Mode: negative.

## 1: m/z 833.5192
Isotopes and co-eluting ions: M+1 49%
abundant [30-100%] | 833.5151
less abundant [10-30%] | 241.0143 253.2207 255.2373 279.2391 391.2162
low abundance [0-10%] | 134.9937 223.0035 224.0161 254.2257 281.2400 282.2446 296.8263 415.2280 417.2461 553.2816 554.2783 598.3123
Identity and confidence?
Lipid PI 34:2 (C43H79O13P, [M-H]-); chains and positions are not fixed. (p = 0.90). Retention 223 s. Energy setting: 20.
Assigned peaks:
134.9937: C3H3O6-
833.5151: C43H78O13P- (precursor)

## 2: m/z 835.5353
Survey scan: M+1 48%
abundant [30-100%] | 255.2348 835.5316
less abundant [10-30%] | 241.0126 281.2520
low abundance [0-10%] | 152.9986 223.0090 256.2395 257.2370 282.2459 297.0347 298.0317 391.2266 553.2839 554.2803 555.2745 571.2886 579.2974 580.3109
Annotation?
[M-H]- of PI 16:0_18:1, C43H81O13P (rule-based lipid annotation). Chain lengths come from the fragments; sn-positions and double-bond positions are open. Retention 233 s. Energy setting: 20.
Assigned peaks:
223.0090: C6H7O9-
255.2348: C16H31O2-
571.2886: C25H48O12P-
835.5316: C43H80O13P- (precursor)

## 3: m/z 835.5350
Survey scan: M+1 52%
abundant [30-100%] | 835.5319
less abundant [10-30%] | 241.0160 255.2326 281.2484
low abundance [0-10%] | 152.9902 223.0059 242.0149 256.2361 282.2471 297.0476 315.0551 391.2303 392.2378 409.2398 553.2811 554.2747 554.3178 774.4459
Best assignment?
Ion formula C43H80O13P-; adduct and structure open. Likely class: Glycerophospholipids. (p = 1.00). Retention 236 s. Energy setting: 20.
Assigned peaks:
255.2326: C16H31O2-
281.2484: C18H33O2-
835.5319: C43H80O13P- (precursor)

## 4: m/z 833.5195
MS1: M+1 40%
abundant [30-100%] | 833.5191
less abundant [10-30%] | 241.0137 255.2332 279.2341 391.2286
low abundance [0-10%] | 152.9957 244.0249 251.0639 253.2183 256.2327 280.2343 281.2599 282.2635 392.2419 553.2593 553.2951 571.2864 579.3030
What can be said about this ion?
PI 16:0_18:2, C43H79O13P, [M-H]-; phosphatidylinositol by its class-specific fragments. Retention 223 s. Energy setting: 20.
Assigned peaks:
152.9957: C3H6O5P-
253.2183: C16H29O2-
255.2332: C16H31O2-
279.2341: C18H31O2-
571.2864: C25H48O12P-
833.5191: C43H78O13P- (precursor)

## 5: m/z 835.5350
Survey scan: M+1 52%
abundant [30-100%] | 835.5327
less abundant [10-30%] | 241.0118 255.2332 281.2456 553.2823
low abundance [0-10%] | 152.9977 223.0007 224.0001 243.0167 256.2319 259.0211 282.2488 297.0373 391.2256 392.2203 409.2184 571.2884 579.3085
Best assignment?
Head-group and chain ions give phosphatidylinositol: PI 16:0_18:1, C43H81O13P, [M-H]-. Retention 235 s. Energy setting: 20.
Assigned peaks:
255.2332: C16H31O2-
281.2456: C18H33O2-
571.2884: C25H48O12P-
579.3085: C24H52O13P-
835.5327: C43H80O13P- (precursor)

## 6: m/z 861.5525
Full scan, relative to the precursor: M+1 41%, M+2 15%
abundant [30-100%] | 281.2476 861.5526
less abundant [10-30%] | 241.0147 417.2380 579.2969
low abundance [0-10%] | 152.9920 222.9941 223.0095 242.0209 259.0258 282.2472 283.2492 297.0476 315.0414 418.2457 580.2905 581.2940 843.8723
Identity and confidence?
[M-H]- of PI 18:1_18:1, C45H83O13P (rule-based lipid annotation). Chain lengths come from the fragments; sn-positions and double-bond positions are open. Retention 237 s. Energy setting: 20.
Assigned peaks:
259.0258: C13H7O6-
281.2476: C18H33O2-
861.5526: C45H82O13P- (precursor)

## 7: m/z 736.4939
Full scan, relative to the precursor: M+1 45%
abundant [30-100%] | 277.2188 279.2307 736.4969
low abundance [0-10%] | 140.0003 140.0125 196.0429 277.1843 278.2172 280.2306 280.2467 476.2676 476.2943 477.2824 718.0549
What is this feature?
Level 3: PE 18:2_18:3 | C41H72NO8P | [M-H]-. Retention 230 s. Energy setting: 20.
Assigned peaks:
277.2188: C18H29O2-
279.2307: C18H31O2-
280.2306: C17H30NO2-
476.2943: C27H43NO4P-
736.4969: C41H71NO8P- (precursor)

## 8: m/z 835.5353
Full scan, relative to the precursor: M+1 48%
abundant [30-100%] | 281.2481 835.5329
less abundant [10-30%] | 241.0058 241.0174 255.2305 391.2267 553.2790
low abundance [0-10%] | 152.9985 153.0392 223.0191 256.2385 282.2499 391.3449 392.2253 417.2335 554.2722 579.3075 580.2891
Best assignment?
Ion formula C43H80O13P-; adduct and structure open. (p = 1.00). Retention 233 s. Energy setting: 20.
Assigned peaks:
153.0392: C4H9O6-
241.0174: C6H9O10-
255.2305: C16H31O2-
281.2481: C18H33O2-
553.2790: C25H46O11P-
835.5329: C43H80O13P- (precursor)

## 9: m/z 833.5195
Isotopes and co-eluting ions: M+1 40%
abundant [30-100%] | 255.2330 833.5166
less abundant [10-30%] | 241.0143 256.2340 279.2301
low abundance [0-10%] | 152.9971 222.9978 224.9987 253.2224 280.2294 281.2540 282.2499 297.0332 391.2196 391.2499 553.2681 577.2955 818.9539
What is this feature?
Level 3: PI 16:0_18:2 | C43H79O13P | [M-H]-. Chain lengths come from the fragments; sn-positions and double-bond positions are open. Retention 223 s. Energy setting: 20.
Assigned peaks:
152.9971: C3H6O5P-
255.2330: C16H31O2-
279.2301: C18H31O2-
391.2499: C23H35O5-
577.2955: C24H50O13P-
833.5166: C43H78O13P- (precursor)

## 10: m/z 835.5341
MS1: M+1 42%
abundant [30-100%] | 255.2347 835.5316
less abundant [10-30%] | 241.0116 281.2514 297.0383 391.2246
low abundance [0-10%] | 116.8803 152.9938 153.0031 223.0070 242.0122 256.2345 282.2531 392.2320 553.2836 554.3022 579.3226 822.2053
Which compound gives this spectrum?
Level 3: PI 16:0_18:1 | C43H81O13P | [M-H]-. Double-bond positions are not determined. Retention 234 s. Energy setting: 20.
Assigned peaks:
152.9938: C3H6O5P-
153.0031: C3H5O7-
223.0070: C6H7O9-
255.2347: C16H31O2-
835.5316: C43H80O13P- (precursor)

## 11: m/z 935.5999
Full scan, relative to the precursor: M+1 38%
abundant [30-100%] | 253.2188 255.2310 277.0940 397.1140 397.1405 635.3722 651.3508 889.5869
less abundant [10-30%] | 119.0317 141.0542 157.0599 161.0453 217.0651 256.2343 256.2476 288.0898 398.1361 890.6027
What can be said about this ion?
No annotation. Retention 238 s. Energy setting: 20.

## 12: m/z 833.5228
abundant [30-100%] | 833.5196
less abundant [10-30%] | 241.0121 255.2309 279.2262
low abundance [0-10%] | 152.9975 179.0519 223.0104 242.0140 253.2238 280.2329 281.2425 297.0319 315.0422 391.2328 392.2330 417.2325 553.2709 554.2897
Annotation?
C43H78O13P-; most likely C43H79O13P as [M-H]-. No structure assigned. Likely class: Glycerophospholipids. (p = 0.95). Retention 222 s. Energy setting: 20.
Assigned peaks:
179.0519: C13H7O-
223.0104: C6H7O9-
255.2309: C16H31O2-
391.2328: C19H35O8-
833.5196: C43H78O13P- (precursor)

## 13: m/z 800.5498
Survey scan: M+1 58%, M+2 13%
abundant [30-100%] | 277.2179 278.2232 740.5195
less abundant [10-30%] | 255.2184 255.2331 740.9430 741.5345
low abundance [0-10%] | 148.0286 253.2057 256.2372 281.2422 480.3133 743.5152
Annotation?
C43H79NO10P-; most likely C42H78NO8P as [M+HCOO]-. No structure assigned. Likely class: Glycerophospholipids. (p = 0.98). Retention 238 s. Energy setting: 20.
Assigned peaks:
255.2331: C16H31O2-
277.2179: C18H29O2-
740.5195: C41H75NO8P- (loss of C2H4O2)

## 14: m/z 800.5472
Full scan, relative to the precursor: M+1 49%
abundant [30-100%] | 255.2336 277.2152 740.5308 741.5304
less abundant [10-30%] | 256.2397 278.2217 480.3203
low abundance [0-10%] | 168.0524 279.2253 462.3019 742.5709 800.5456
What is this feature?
phosphatidylcholine; PC 16:0_18:3; C42H78NO8P; [M+HCOO]-. Chain lengths come from the fragments; sn-positions and double-bond positions are open. Retention 240 s. Energy setting: 20.
Assigned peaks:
255.2336: C16H31O2-
277.2152: C18H29O2-
800.5456: C43H79NO10P- (precursor)

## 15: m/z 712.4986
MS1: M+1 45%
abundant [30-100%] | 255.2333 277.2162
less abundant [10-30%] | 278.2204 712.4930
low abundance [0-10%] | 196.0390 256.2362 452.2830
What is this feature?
C39H71NO8P-; most likely C39H72NO8P as [M-H]-. No structure assigned. (p = 1.00). Retention 238 s. Energy setting: 20.
Assigned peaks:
255.2333: C16H31O2-
277.2162: C18H29O2-
712.4930: C39H71NO8P- (precursor)

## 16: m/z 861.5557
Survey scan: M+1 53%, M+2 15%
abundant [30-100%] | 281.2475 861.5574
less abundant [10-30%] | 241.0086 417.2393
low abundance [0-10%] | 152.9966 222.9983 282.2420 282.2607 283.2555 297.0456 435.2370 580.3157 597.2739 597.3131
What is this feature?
C45H82O13P-; most likely C45H83O13P as [M-H]-. No structure assigned. Likely class: Glycerophospholipids. (p = 0.94). Retention 238 s. Energy setting: 20.
Assigned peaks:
152.9966: C3H6O5P-
281.2475: C18H33O2-
861.5574: C45H82O13P- (precursor)

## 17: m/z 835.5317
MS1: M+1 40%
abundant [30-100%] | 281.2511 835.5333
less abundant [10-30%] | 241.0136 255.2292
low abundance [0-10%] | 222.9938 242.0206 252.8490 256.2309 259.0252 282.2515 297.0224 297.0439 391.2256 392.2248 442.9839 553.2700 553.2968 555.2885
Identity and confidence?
PI 16:0_18:1, C43H81O13P, [M-H]-; phosphatidylinositol by its class-specific fragments. Double-bond positions are not determined. Retention 236 s. Energy setting: 20.
Assigned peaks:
259.0252: C13H7O6-
281.2511: C18H33O2-
553.2968: C22H50O13P-
555.2885: C25H48O11P-
835.5333: C43H80O13P- (precursor)

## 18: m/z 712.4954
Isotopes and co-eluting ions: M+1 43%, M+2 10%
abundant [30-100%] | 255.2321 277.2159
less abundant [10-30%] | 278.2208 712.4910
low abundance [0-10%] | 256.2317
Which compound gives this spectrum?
C39H71NO8P-; most likely C39H72NO8P as [M-H]-. No structure assigned. Likely class: Glycerophospholipids. (p = 1.00). Retention 239 s. Energy setting: 20.
Assigned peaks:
255.2321: C16H31O2-
277.2159: C18H29O2-
712.4910: C39H71NO8P- (precursor)

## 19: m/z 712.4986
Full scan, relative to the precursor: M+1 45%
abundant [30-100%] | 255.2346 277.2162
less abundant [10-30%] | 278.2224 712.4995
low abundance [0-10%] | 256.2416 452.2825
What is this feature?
C39H71NO8P-; most likely C39H72NO8P as [M-H]-. No structure assigned. Likely class: Glycerophospholipids. (p = 1.00). Retention 239 s. Energy setting: 20.
Assigned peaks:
255.2346: C16H31O2-
277.2162: C18H29O2-
452.2825: C21H43NO7P-
712.4995: C39H71NO8P- (precursor)

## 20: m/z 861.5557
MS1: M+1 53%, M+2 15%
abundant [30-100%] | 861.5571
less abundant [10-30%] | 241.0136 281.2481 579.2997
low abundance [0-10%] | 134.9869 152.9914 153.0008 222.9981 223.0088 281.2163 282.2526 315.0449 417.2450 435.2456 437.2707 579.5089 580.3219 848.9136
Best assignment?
C45H82O13P-; most likely C45H83O13P as [M-H]-. No structure assigned. (p = 0.93). Retention 238 s. Energy setting: 20.
Assigned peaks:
223.0088: C6H7O9-
281.2481: C18H33O2-
861.5571: C45H82O13P- (precursor)

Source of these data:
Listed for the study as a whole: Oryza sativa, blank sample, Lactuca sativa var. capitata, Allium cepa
Instrument: Waters Xevo G2 Q-Tof
This injection: tissue: fruit storage parenchyma(fruit flesh); organism: Diospyros kaki
Dataset: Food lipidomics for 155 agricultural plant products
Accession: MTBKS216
